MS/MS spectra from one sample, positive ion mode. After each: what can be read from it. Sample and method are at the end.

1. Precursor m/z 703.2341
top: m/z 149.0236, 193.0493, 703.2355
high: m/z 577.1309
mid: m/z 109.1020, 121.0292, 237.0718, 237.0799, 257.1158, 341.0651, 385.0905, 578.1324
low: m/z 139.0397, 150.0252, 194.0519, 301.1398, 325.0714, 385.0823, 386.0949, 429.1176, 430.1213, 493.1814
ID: Main product ions: 577.1309 C23H22FN6O11+, 257.1158 C9H14FN6O2+, 109.1020 C8H13+. C31H36FN6O12+ fits the precursor and fragments; [M+H]+ of C31H35FN6O12. Structure not assigned. Eluted at 1106 s. CE 15.

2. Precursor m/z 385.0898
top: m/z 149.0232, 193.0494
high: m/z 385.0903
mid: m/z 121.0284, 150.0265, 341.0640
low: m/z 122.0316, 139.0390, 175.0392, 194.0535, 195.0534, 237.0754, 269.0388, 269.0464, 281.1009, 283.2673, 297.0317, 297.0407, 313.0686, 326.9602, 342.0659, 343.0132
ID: Composition C20H17O8+; not identified further. Eluted at 1022 s. CE 15.

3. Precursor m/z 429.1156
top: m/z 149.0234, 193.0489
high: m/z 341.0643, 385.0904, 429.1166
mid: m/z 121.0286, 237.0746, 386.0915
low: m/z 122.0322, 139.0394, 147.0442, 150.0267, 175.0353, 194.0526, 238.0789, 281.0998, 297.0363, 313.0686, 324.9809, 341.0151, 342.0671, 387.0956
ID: Ion C22H21O9+, likely [M+H]+ of C22H20O9; structure open. Eluted at 991 s. CE 15.
Possible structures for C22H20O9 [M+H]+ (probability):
  0.30 O=C1OCCOCCOC(=O)c2ccc(cc2)C(=O)OCCOC(=O)c2ccc1cc2
  0.08 O=C1OCCOCCOC(=O)c2cccc(c2)C(=O)OCCOC(=O)c2cccc1c2
  0.62 not listed

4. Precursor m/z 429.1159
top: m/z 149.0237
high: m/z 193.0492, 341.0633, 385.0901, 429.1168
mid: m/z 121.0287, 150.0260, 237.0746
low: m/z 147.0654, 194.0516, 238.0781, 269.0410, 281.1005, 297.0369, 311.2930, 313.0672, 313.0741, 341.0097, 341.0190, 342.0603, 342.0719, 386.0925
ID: Ion C22H21O9+, likely [M+H]+ of C22H20O9; structure open. Eluted at 1127 s. CE 15.
Possible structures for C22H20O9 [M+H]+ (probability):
  0.30 O=C1OCCOCCOC(=O)c2ccc(cc2)C(=O)OCCOC(=O)c2ccc1cc2
  0.08 O=C1OCCOCCOC(=O)c2cccc(c2)C(=O)OCCOC(=O)c2cccc1c2
  0.62 not listed

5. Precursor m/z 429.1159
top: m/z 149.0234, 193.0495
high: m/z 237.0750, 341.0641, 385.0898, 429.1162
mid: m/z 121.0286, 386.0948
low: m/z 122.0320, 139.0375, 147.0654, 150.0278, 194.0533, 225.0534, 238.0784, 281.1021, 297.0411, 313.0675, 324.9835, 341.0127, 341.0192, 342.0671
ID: Ion C22H21O9+, likely [M+H]+ of C22H20O9; structure open. Eluted at 1076 s. CE 15.
Possible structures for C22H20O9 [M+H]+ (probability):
  0.30 O=C1OCCOCCOC(=O)c2ccc(cc2)C(=O)OCCOC(=O)c2ccc1cc2
  0.08 O=C1OCCOCCOC(=O)c2cccc(c2)C(=O)OCCOC(=O)c2cccc1c2
  0.62 not listed

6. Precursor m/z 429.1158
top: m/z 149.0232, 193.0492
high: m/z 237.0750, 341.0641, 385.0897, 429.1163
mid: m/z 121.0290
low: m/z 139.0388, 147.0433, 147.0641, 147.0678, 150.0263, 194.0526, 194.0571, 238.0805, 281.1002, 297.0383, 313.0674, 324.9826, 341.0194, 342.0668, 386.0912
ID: Fragment formulas: 297.0383 C16H9O6+, 237.0750 C12H13O5+, 121.0290 C7H5O2+. Ion C22H21O9+, likely [M+H]+ of C22H20O9; structure open. Eluted at 1093 s. CE 15.
Possible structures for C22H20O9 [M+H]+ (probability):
  0.30 O=C1OCCOCCOC(=O)c2ccc(cc2)C(=O)OCCOC(=O)c2ccc1cc2
  0.08 O=C1OCCOCCOC(=O)c2cccc(c2)C(=O)OCCOC(=O)c2cccc1c2
  0.62 not listed

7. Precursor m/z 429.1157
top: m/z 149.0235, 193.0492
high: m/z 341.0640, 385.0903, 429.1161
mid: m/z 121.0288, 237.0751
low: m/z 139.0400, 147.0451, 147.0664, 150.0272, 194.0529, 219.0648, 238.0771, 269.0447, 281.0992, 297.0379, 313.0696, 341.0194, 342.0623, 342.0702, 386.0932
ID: Peaks explained: 313.0696 C17H13O6+, 237.0751 C12H13O5+, 121.0288 C7H5O2+. Ion C22H21O9+, likely [M+H]+ of C22H20O9; structure open. Eluted at 1024 s. CE 15.
Possible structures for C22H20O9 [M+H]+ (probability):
  0.30 O=C1OCCOCCOC(=O)c2ccc(cc2)C(=O)OCCOC(=O)c2ccc1cc2
  0.08 O=C1OCCOCCOC(=O)c2cccc(c2)C(=O)OCCOC(=O)c2cccc1c2
  0.62 not listed

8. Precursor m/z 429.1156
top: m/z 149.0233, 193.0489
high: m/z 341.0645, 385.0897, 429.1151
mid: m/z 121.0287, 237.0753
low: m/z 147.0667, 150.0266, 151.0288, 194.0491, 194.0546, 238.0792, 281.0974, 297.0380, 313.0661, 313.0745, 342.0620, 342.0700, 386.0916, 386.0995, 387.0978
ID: Ion C22H21O9+, likely [M+H]+ of C22H20O9; structure open. Likely class: Carboxylic acids and derivatives. Eluted at 1008 s. CE 15.
Possible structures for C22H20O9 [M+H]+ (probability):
  0.30 O=C1OCCOCCOC(=O)c2ccc(cc2)C(=O)OCCOC(=O)c2ccc1cc2
  0.08 O=C1OCCOCCOC(=O)c2cccc(c2)C(=O)OCCOC(=O)c2cccc1c2
  0.62 not listed

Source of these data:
Mass spectrometer: Waters SYNAPT G2-S
